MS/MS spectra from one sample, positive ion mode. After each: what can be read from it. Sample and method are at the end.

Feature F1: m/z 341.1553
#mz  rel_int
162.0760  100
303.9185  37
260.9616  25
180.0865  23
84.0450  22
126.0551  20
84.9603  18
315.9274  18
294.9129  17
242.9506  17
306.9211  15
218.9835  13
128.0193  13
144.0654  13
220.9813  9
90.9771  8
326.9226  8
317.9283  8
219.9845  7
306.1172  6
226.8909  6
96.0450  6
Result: Likely formula C12H24N2O9 ([M+H]+, ion C12H25N2O9+). Observed at 0.6 min.
Fragment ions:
84.0450 C4H6NO+
96.0450 C5H6NO+
126.0551 C6H8NO2+
128.0193 CH6NO6+
144.0654 C6H10NO3+
162.0760 C6H12NO4+
180.0865 C6H14NO5+

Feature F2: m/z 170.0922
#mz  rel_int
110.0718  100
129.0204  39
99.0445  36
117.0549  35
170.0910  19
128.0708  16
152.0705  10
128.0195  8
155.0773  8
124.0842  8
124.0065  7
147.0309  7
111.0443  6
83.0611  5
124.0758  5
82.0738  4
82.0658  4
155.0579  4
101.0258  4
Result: Likely formula C7H11N3O2 ([M+H]+, ion C7H12N3O2+). Observed at 0.6 min.
Fragment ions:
82.0658 C5H8N+ (loss of C2H4N2O2)
83.0611 C4H7N2+ (loss of C3H5NO2)
99.0445 C5H7O2+ (loss of C2H5N3)
110.0718 C5H8N3+ (loss of C2H4O2)
111.0443 C6H7O2+ (loss of CH5N3)
128.0708 C6H10NO2+ (loss of CH2N2)
170.0910 C7H12N3O2+ precursor

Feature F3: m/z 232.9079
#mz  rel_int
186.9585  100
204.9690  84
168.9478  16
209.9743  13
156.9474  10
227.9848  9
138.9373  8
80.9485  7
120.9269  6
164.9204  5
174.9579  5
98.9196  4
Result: No confident match or formula. Observed at 0.6 min.

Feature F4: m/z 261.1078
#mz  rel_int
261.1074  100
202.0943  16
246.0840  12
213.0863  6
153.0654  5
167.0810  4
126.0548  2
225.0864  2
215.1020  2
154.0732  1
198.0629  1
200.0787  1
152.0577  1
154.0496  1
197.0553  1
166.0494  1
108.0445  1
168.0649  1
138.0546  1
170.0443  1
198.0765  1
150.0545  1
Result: Likely formula C10H16N2O6 ([M+H]+, ion C10H17N2O6+). Observed at 0.6 min.
Structure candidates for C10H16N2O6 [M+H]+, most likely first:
COC1=C(N)CC(O)(CO)C(O)C1=NCC(=O)O (in silico): 12%
COC1=C(N)C(O)C(O)(CO)CC1=NCC(=O)O (in silico): 7%
none of these: 81%
Fragment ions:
108.0445 C6H6NO+
126.0548 C6H8NO2+
138.0546 C7H8NO2+
150.0545 C8H8NO2+
153.0654 C7H9N2O2+
154.0496 C7H8NO3+
166.0494 C8H8NO3+ (loss of C2H9NO3)
167.0810 C8H11N2O2+ (loss of C2H6O4)
168.0649 C8H10NO3+ (loss of C2H7NO3)
170.0443 C7H8NO4+ (loss of C3H9NO2)
197.0553 C8H9N2O4+ (loss of C2H8O2)
198.0765 C9H12NO4+ (loss of CH5NO2)
213.0863 C9H13N2O4+ (loss of CH4O2)
215.1020 C9H15N2O4+ (loss of CH2O2)
225.0864 C10H13N2O4+ (loss of 2 H2O)
246.0840 C9H14N2O6+•
261.1074 C10H17N2O6+ precursor

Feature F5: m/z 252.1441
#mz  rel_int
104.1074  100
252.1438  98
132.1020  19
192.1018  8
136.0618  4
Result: Best ion formula, uncertain: C10H22NO6+. Observed at 0.8 min.
Fragment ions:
104.1074 C5H14NO+
132.1020 C6H14NO2+
252.1438 C10H22NO6+ precursor

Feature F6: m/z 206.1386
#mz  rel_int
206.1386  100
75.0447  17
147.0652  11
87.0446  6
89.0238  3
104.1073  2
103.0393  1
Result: Ion formula C9H20NO4+; adduct and structure open. Observed at 0.8 min.
Fragment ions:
75.0447 C3H7O2+
87.0446 C4H7O2+
89.0238 C3H5O3+
103.0393 C4H7O3+
104.1073 C5H14NO+
147.0652 C6H11O4+ (loss of C3H9N)
206.1386 C9H20NO4+ precursor

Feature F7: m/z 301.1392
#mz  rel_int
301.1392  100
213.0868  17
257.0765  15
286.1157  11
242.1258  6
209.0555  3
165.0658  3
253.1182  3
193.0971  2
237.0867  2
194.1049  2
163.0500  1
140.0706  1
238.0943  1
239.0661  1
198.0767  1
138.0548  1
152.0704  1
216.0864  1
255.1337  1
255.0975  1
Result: Level 3: related to the [M+H]+ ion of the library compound, CCC=NC1=C(OC)C(=NCC(=O)O)CC(O)(CO)C1, with +O (+15.9949 Da). That gives C13H20N2O6 ([M+H]+). The scaffold is a hypothesis. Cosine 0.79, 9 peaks. Observed at 0.9 min.
Fragment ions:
138.0548 C7H8NO2+
193.0971 C10H13N2O2+
213.0868 C9H13N2O4+ (loss of C4H8O2)
242.1258 C11H18N2O4+•
255.0975 C11H15N2O5+ (loss of C2H6O)
255.1337 C12H19N2O4+ (loss of CH2O2)
257.0765 C10H13N2O6+ (loss of C3H8)
286.1157 C12H18N2O6+•
301.1392 C13H21N2O6+ precursor

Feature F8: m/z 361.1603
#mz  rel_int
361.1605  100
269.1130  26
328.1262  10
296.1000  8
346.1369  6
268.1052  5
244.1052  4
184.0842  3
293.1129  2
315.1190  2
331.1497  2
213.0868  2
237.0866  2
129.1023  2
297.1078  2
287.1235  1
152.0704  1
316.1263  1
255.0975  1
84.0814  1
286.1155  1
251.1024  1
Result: Likely formula C15H24N2O8 ([M+H]+, ion C15H25N2O8+). Class: Carboxylic acids and derivatives. Observed at 1.0 min.
Fragment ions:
84.0814 C5H10N+
129.1023 C6H13N2O+
152.0704 C8H10NO2+
184.0842 C8H12N2O3+•
213.0868 C9H13N2O4+
244.1052 C10H16N2O5+•
251.1024 C12H15N2O4+
255.0975 C11H15N2O5+
268.1052 C12H16N2O5+•
269.1130 C12H17N2O5+ (loss of C3H8O3)
287.1235 C12H19N2O6+ (loss of C3H6O2)
293.1129 C14H17N2O5+ (loss of CH8O3)
296.1000 C13H16N2O6+•
297.1078 C13H17N2O6+ (loss of C2H8O2)
315.1190 C13H19N2O7+ (loss of C2H6O)
328.1262 C14H20N2O7+•
331.1497 C14H23N2O7+ (loss of CH2O)
346.1369 C14H22N2O8+•
361.1605 C15H25N2O8+ precursor

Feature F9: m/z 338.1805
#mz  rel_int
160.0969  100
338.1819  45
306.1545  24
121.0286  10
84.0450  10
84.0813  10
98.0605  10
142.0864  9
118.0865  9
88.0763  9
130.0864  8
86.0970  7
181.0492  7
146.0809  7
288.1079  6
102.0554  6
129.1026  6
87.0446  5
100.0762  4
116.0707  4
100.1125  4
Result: Likely formula C14H27NO8 ([M+H]+, ion C14H28NO8+). Class: Organooxygen compounds. Observed at 1.0 min.
Fragment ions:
84.0450 C4H6NO+
84.0813 C5H10N+
86.0970 C5H12N+
87.0446 C4H7O2+
88.0763 C4H10NO+
98.0605 C5H8NO+
100.0762 C5H10NO+
100.1125 C6H14N+
102.0554 C4H8NO2+
116.0707 C5H10NO2+
118.0865 C5H12NO2+
121.0286 C7H5O2+
130.0864 C6H12NO2+
142.0864 C7H12NO2+
146.0809 C6H12NO3+
160.0969 C7H14NO3+
181.0492 C9H9O4+
306.1545 C13H24NO7+ (loss of CH4O)
338.1819 C14H28NO8+ precursor

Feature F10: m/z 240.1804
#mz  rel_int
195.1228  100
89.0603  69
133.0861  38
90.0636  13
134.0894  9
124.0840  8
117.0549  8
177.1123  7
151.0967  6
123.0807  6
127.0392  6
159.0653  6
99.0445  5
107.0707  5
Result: Likely formula C10H22O5 ([M+NH4]+, ion C10H26NO5+). Class: Organooxygen compounds. Observed at 1.5 min.
Structure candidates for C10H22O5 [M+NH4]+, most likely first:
3,6,9,12-Tetraoxatetradecan-1-ol, CCOCCOCCOCCOCCO: 43%
none of these: 57%
Fragment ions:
89.0603 C4H9O2+
99.0445 C5H7O2+
107.0707 C4H11O3+
117.0549 C5H9O3+
151.0967 C6H15O4+ (loss of C4H11NO)
177.1123 C8H17O4+ (loss of C2H9NO)
195.1228 C8H19O5+ (loss of C2H7N)

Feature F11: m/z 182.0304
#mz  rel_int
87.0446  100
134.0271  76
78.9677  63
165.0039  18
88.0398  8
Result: Likely formula C5H11NO2S2 ([M+H]+, ion C5H12NO2S2+). Class: Carboxylic acids and derivatives. Observed at 1.6 min.
Fragment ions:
78.9677 CH3S2+
87.0446 C4H7O2+ (loss of CH5NS2)
88.0398 C3H6NO2+ (loss of C2H6S2)
134.0271 C4H8NO2S+ (loss of CH4S)
165.0039 C5H9O2S2+ (loss of NH3)

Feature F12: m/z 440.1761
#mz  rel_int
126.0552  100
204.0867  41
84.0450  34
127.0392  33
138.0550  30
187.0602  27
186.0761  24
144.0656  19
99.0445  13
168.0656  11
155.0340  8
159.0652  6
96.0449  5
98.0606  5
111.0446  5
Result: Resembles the [M+H]+ spectrum of Glycan Lacto-N-biose (CC(=O)NC1C(O)OC(CO)C(O)C1OC1OC(CO)C(O)C(O)C1O, m/z 384.1500); the precursor differs by +C3H4O. Ion C17H30NO12+, neutral C17H29NO12. Treat the relationship as a lead only. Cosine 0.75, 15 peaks. Observed at 1.8 min.
Fragment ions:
84.0450 C4H6NO+
96.0449 C5H6NO+
98.0606 C5H8NO+
99.0445 C5H7O2+
126.0552 C6H8NO2+
127.0392 C6H7O3+
138.0550 C7H8NO2+
144.0656 C6H10NO3+
168.0656 C8H10NO3+
186.0761 C8H12NO4+
204.0867 C8H14NO5+

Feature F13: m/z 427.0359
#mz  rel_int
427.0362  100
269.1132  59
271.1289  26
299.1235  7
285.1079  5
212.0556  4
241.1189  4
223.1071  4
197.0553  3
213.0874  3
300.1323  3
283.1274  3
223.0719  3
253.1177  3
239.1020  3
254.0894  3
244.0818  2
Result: Unassigned. Observed at 1.8 min.

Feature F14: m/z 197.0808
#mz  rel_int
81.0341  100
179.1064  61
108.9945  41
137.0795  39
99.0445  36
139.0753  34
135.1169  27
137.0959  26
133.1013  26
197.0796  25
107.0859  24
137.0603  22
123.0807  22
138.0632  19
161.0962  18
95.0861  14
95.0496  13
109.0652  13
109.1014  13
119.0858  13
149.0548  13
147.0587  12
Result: Ion formula C10H13O4+; adduct and structure open. Observed at 1.8 min.
Fragment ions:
81.0341 C5H5O+
95.0496 C6H7O+
95.0861 C7H11+
99.0445 C5H7O2+ (loss of C5H6O2)
107.0859 C8H11+ (loss of C2H2O4)
109.0652 C7H9O+ (loss of C3H4O3)
109.1014 C8H13+ (loss of C2O4)
119.0858 C9H11+ (loss of CH2O4)
137.0603 C8H9O2+ (loss of C2H4O2)
139.0753 C8H11O2+ (loss of C2H2O2)
197.0796 C10H13O4+ precursor

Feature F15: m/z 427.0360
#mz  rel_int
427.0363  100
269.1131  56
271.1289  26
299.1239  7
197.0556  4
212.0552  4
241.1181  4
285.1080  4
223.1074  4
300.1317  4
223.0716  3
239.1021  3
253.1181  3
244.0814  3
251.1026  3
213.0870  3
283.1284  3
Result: Not annotated. Observed at 1.9 min.

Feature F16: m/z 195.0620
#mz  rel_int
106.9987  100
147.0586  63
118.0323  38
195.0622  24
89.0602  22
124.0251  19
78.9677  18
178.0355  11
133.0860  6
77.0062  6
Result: Likely formula C6H14N2OS2 ([M+H]+, ion C6H15N2OS2+). Observed at 2.0 min.
Fragment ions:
77.0062 C2H5OS+
78.9677 CH3S2+
106.9987 C3H7S2+ (loss of C3H8N2O)
118.0323 C4H8NOS+ (loss of C2H7NS)
124.0251 C3H10NS2+ (loss of C3H5NO)
147.0586 C5H11N2OS+ (loss of CH4S)
178.0355 C6H12NOS2+ (loss of NH3)
195.0622 C6H15N2OS2+ precursor

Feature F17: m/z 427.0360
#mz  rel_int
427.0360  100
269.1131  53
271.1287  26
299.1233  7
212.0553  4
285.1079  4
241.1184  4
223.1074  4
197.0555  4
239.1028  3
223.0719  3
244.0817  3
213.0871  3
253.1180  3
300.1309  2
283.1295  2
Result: No confident match or formula. Observed at 2.0 min.

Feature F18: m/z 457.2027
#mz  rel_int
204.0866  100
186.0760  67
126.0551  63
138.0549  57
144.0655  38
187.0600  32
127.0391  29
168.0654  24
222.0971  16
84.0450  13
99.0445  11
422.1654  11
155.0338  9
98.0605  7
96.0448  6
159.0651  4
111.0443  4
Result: Likely formula C17H29NO12 ([M+NH4]+, ion C17H33N2O12+). Class: Organooxygen compounds. Observed at 2.1 min.
Fragment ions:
84.0450 C4H6NO+
96.0448 C5H6NO+
98.0605 C5H8NO+
99.0445 C5H7O2+
111.0443 C6H7O2+
126.0551 C6H8NO2+
127.0391 C6H7O3+
138.0549 C7H8NO2+
144.0655 C6H10NO3+
155.0338 C7H7O4+
159.0651 C7H11O4+
168.0654 C8H10NO3+
186.0760 C8H12NO4+
187.0600 C8H11O5+
204.0866 C8H14NO5+
222.0971 C8H16NO6+
422.1654 C17H28NO11+ (loss of H2O + NH3)

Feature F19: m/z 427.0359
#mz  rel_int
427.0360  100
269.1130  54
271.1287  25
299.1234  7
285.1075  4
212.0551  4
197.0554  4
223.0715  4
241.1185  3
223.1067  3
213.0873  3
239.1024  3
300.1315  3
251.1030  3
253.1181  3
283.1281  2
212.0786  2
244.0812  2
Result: Unknown. Observed at 2.1 min.

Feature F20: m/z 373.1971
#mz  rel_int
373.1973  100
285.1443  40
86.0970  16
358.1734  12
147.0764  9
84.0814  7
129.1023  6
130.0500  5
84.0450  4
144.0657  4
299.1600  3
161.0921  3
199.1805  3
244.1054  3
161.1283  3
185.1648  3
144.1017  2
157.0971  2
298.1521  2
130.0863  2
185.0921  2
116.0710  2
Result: Likely formula C17H28N2O7 ([M+H]+, ion C17H29N2O7+). Class: Carboxylic acids and derivatives. Observed at 2.2 min.
Fragment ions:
84.0450 C4H6NO+
84.0814 C5H10N+
86.0970 C5H12N+
116.0710 C5H10NO2+
129.1023 C6H13N2O+
130.0500 C5H8NO3+
130.0863 C6H12NO2+
144.0657 C6H10NO3+
144.1017 C7H14NO2+
147.0764 C5H11N2O3+
157.0971 C7H13N2O2+
161.0921 C6H13N2O3+
161.1283 C7H17N2O2+
185.0921 C8H13N2O3+
185.1648 C10H21N2O+
199.1805 C11H23N2O+
285.1443 C13H21N2O5+ (loss of C4H8O2)
299.1600 C14H23N2O5+ (loss of C3H6O2)
358.1734 C16H26N2O7+•
373.1973 C17H29N2O7+ precursor

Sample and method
Source given for the study: environmental samples
MS platform: Q Exactive
Material: seawater dissolved organic matter
Extract: PPL solid-phase extraction
Study: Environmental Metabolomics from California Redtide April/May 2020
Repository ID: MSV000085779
